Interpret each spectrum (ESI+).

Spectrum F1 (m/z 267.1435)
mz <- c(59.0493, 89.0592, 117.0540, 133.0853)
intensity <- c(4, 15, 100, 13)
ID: Composition C11H23O7+; not identified further. Likely class: Carboxylic acids and derivatives. Estimated probability 1.00. RT = 3.0 min.
Assigned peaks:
- m/z 117.0540 C5H9O3+ (loss of C6H14O4)
- m/z 89.0592 C4H9O2+ (loss of C7H14O5)
- m/z 59.0493 C3H7O+

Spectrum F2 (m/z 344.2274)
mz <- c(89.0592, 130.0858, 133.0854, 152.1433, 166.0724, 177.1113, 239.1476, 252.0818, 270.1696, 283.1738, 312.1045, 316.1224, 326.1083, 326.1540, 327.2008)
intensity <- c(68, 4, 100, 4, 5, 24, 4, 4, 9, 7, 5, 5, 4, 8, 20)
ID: [M+NH4]+ of C14H30O8: heptaethylene glycol, OCCOCCOCCOCCOCCOCCOCCO. Estimated probability 0.92. RT = 3.0 min.
Structure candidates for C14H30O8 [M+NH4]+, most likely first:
- heptaethylene glycol, OCCOCCOCCOCCOCCOCCOCCO (92%)
- something else (8%)
Assigned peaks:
- m/z 327.2008 C14H31O8+ (loss of NH3)
- m/z 283.1738 C12H27O7+ from *OCCOCCOCCOCCOCCOCCO
- m/z 239.1476 C10H23O6+ from *OCCOCCOCCOCCOCCO
- m/z 177.1113 C8H17O4+ from *CCOCCOCCOCCO
- m/z 152.1433 C10H18N+ (loss of C4H16O8)
- m/z 89.0592 C4H9O2+ from *CCOCCO

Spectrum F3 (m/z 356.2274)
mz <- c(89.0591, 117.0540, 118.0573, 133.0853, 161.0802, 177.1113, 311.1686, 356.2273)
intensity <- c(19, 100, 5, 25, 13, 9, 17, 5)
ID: Likely formula C15H30O8 ([M+NH4]+, ion C15H34NO8+). Estimated probability 0.96. RT = 3.4 min.
Structure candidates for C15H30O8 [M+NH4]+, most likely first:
- CCOCCOCCOCCOCCOCCOCC(=O)OC (30%)
- CCOC(=O)CCOCCOCCOCCOCCOCCO (4%)
- something else (66%)
Assigned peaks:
- m/z 356.2273 precursor
- m/z 311.1686 C13H27O8+ (loss of C2H7N)
- m/z 177.1113 C8H17O4+ (loss of C7H17NO4)
- m/z 161.0802 C7H13O4+ (loss of C8H21NO4)
- m/z 117.0540 C5H9O3+
- m/z 89.0591 C4H9O2+

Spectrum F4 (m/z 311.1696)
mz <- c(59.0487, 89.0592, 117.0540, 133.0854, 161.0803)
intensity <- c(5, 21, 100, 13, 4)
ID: Composition C13H27O8+; not identified further. Estimated probability 1.00. RT = 3.4 min.
Assigned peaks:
- m/z 161.0803 C7H13O4+ (loss of C6H14O4)
- m/z 117.0540 C5H9O3+ (loss of C8H18O5)
- m/z 89.0592 C4H9O2+
- m/z 59.0487 C3H7O+

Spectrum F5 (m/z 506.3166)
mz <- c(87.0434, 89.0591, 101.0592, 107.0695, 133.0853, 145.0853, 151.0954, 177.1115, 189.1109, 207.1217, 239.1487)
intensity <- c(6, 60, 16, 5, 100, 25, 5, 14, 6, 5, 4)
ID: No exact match. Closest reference: undecaethylene glycol, OCCOCCOCCOCCOCCOCCOCCOCCOCCOCCOCCO ([M+NH4]+ 520.3328), shifted by -14.0157 (-CH2). 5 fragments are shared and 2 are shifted. Ion C21H48NO12+, neutral C21H44O12. The link is tentative. RT = 3.4 min.
Assigned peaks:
- m/z 207.1217 C9H19O5+
- m/z 177.1115 C8H17O4+
- m/z 89.0591 C4H9O2+
- m/z 87.0434 C4H7O2+

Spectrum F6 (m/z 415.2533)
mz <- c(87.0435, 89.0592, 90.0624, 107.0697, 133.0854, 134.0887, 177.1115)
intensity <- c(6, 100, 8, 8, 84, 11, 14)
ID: [M+H]+ of C18H38O10. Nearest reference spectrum Nonaethylene glycol, OCCOCCOCCOCCOCCOCCOCCOCCOCCO; the fit is partial, so an isomer is as likely. RT = 3.5 min.
Assigned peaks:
- m/z 177.1115 C8H17O4+
- m/z 107.0697 C4H11O3+
- m/z 89.0592 C4H9O2+
- m/z 87.0435 C4H7O2+

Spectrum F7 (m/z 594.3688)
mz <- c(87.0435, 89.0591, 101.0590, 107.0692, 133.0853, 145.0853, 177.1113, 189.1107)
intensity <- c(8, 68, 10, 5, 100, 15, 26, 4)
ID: Likely formula C25H52O14 ([M+NH4]+, ion C25H56NO14+). Estimated probability 0.97. RT = 3.8 min.
Structure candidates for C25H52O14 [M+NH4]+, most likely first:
- OCCOCCOCCOCCOCCOCCOCC(O)COCCOCCOCCOCCOCCO (in silico) (7%)
- OCCOCCOCCOCCOCCOCCOCCOCCOCCOCCOCCOCC(O)CO (in silico) (5%)
- COC(O)COCCOCCOCCOCCOCCOCCOCCOCCOCCOCCOCCO (4%)
- OCCOCCOCCOCCOCCOCCOCCOCC(O)COCCOCCOCCOCCO (in silico) (3%)
- something else (81%)
Assigned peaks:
- m/z 189.1107 C9H17O4+
- m/z 177.1113 C8H17O4+
- m/z 145.0853 C7H13O3+
- m/z 107.0692 C4H11O3+
- m/z 101.0590 C5H9O2+
- m/z 89.0591 C4H9O2+
- m/z 87.0435 C4H7O2+

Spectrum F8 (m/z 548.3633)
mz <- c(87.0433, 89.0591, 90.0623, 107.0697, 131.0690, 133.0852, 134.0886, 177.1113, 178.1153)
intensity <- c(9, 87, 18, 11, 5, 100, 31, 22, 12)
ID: Likely formula C24H50O12 ([M+NH4]+, ion C24H54NO12+). Estimated probability 0.91. RT = 3.8 min.
Structure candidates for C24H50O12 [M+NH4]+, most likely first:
- CCOCCOCCOCCOCCOCCOCCOCCOCCOCCOCCOCCO (in silico) (13%)
- something else (87%)
Assigned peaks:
- m/z 177.1113 C8H17O4+
- m/z 131.0690 C6H11O3+
- m/z 107.0697 C4H11O3+
- m/z 89.0591 C4H9O2+
- m/z 87.0433 C4H7O2+

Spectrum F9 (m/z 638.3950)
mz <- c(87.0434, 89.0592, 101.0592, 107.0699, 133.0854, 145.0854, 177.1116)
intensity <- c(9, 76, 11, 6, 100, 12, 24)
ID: Likely formula C27H56O15 ([M+NH4]+, ion C27H60NO15+). Estimated probability 0.95. RT = 3.9 min.
Structure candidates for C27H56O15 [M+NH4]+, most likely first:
- OCCOCCOCCOCCOCCOCCOCCOCCOCCOCCOCCOCOCCOCCO (11%)
- OCCOCCOCCOCCOCCOCCOCC(O)COCCOCCOCCOCCOCCOCCO (in silico) (10%)
- something else (79%)
Assigned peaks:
- m/z 177.1116 C8H17O4+
- m/z 145.0854 C7H13O3+
- m/z 107.0699 C4H11O3+
- m/z 101.0592 C5H9O2+
- m/z 89.0592 C4H9O2+
- m/z 87.0434 C4H7O2+

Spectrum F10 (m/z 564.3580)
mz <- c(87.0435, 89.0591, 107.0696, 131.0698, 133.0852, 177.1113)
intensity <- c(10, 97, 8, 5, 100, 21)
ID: Formula C24H50O13, ion [M+NH4]+. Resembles dodecaethylene glycol (O(CCO)CCOCCOCCOCCOCCOCCOCCOCCOCCOCCOCCO) but not peak for peak; possibly an isomer. RT = 4.1 min.
Assigned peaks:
- m/z 177.1113 C8H17O4+
- m/z 131.0698 C6H11O3+
- m/z 89.0591 C4H9O2+
- m/z 87.0435 C4H7O2+

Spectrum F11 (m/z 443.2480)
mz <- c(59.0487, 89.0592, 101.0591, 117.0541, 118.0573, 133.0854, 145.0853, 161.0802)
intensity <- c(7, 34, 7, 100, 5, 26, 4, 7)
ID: Likely formula C19H38O11 ([M+H]+, ion C19H39O11+). Likely class: Carboxylic acids and derivatives. Estimated probability 0.98. RT = 4.1 min.
Structure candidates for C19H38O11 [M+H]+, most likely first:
- COC(=O)COCCOCCOCCOCCOCCOCCOCCOCCO (43%)
- O=C(O)CCOCCOCCOCCOCCOCCOCCOCCOCCO (10%)
- something else (47%)
Assigned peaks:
- m/z 161.0802 C7H13O4+
- m/z 145.0853 C7H13O3+
- m/z 117.0541 C5H9O3+
- m/z 101.0591 C5H9O2+
- m/z 89.0592 C4H9O2+
- m/z 59.0487 C3H7O+

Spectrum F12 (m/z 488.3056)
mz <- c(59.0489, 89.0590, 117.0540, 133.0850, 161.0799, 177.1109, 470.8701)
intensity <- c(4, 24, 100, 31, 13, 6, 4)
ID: Likely formula C21H42O11 ([M+NH4]+, ion C21H46NO11+). Estimated probability 0.98. RT = 4.1 min.
Structure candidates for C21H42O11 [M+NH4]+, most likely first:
- CCOCCOCCOCCOCCOCCOCCOCCOCCOCC(=O)OC (40%)
- CCOC(=O)CCOCCOCCOCCOCCOCCOCCOCCOCCO (25%)
- something else (35%)
Assigned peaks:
- m/z 177.1109 C8H17O4+
- m/z 161.0799 C7H13O4+
- m/z 117.0540 C5H9O3+
- m/z 89.0590 C4H9O2+
- m/z 59.0489 C3H7O+

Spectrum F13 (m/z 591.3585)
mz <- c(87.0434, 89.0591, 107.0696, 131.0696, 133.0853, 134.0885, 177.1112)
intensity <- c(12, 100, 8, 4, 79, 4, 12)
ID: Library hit: HO-PEG13-OH; C26H54O14; [M+H]+; OCCOCCOCCOCCOCCOCCOCCOCCOCCOCCOCCOCCOCCO. RT = 4.2 min.
Assigned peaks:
- m/z 177.1112 C8H17O4+ from *CCOCCOCCOCCO
- m/z 131.0696 C6H11O3+
- m/z 89.0591 C4H9O2+ from *CCOCCO
- m/z 87.0434 C4H7O2+

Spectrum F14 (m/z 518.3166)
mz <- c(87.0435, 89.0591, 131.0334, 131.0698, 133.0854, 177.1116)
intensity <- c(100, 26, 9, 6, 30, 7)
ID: Likely formula C22H44O12 ([M+NH4]+, ion C22H48NO12+). Estimated probability 1.00. RT = 4.5 min.
Structure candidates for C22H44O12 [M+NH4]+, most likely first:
- CC(=O)OCCOCCOCCOCCOCCOCCOCCOCCOCCOCCO (in silico) (21%)
- COC(=O)CCOCCOCCOCCOCCOCCOCCOCCOCCOCCO (3%)
- something else (76%)
Assigned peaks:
- m/z 177.1116 C8H17O4+
- m/z 131.0698 C6H11O3+
- m/z 131.0334 C5H7O4+
- m/z 89.0591 C4H9O2+
- m/z 87.0435 C4H7O2+

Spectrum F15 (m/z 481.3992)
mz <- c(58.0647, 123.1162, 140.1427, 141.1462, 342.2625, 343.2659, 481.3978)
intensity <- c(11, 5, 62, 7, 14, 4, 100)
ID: Composition C28H53N2O4+; not identified further. Likely class: Fatty Acyls. Estimated probability 1.00. RT = 5.0 min.
Assigned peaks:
- m/z 481.3978 precursor
- m/z 342.2625 C19H36NO4+ (loss of C9H17N)
- m/z 140.1427 C9H18N+
- m/z 123.1162 C9H15+
- m/z 58.0647 C3H8N+

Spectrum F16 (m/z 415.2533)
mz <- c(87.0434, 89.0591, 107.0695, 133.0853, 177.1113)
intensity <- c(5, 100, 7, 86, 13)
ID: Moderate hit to Nonaethylene glycol, OCCOCCOCCOCCOCCOCCOCCOCCOCCO; C18H38O10 as [M+H]+. The formula is firmer than the structure. RT = 5.3 min.
Assigned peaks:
- m/z 177.1113 C8H17O4+
- m/z 107.0695 C4H11O3+
- m/z 89.0591 C4H9O2+
- m/z 87.0434 C4H7O2+

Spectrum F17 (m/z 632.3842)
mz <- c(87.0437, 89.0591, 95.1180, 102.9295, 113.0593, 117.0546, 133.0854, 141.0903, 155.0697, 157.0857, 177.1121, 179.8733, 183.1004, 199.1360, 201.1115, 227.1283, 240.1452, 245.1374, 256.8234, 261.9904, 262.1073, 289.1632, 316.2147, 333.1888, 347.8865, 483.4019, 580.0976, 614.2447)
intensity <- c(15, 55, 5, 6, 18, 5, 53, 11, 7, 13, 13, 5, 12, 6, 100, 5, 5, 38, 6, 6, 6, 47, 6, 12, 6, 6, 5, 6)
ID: Likely formula C28H54O14 ([M+NH4]+, ion C28H58NO14+). Estimated probability 0.95. RT = 5.7 min.
Structure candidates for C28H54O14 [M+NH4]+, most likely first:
- O=C(CCCCCCC(=O)OCCOCCOCCOCCOCCO)OCCOCCOCCOCCOCCO (in silico) (13%)
- O=C(O)CCCCCCC(=O)OCCOCCOCCOCCOCCOCCOCCOCCOCCOCCO (in silico) (6%)
- something else (81%)
Assigned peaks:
- m/z 333.1888 C16H29O7+
- m/z 289.1632 C14H25O6+
- m/z 245.1374 C12H21O5+
- m/z 201.1115 C10H17O4+
- m/z 183.1004 C10H15O3+
- m/z 177.1121 C8H17O4+
- m/z 157.0857 C8H13O3+
- m/z 155.0697 C8H11O3+
- m/z 141.0903 C8H13O2+
- m/z 117.0546 C5H9O3+
- m/z 113.0593 C6H9O2+
- m/z 89.0591 C4H9O2+
- m/z 87.0437 C4H7O2+

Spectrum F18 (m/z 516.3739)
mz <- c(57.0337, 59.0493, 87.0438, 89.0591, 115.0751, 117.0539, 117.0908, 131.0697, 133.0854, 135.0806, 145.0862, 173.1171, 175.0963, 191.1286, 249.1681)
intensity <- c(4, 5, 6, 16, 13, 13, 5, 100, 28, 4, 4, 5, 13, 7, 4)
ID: Likely formula C24H50O10 ([M+NH4]+, ion C24H54NO10+). Estimated probability 0.94. RT = 5.9 min.
Structure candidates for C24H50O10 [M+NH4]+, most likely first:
- CCCCCCOCCOCCOCCOCCOCCOCCOCCOCCOCCO (24%)
- something else (76%)
Assigned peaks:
- m/z 249.1681 C12H25O5+
- m/z 175.0963 C8H15O4+
- m/z 173.1171 C9H17O3+
- m/z 145.0862 C7H13O3+
- m/z 135.0806 C9H11O+
- m/z 131.0697 C6H11O3+
- m/z 117.0908 C6H13O2+
- m/z 117.0539 C5H9O3+
- m/z 115.0751 C6H11O2+
- m/z 89.0591 C4H9O2+
- m/z 87.0438 C4H7O2+
- m/z 59.0493 C3H7O+
- m/z 57.0337 C3H5O+

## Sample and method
Source given for the study: environmental samples
Instrument: LTQ Orbitrap Elite
Study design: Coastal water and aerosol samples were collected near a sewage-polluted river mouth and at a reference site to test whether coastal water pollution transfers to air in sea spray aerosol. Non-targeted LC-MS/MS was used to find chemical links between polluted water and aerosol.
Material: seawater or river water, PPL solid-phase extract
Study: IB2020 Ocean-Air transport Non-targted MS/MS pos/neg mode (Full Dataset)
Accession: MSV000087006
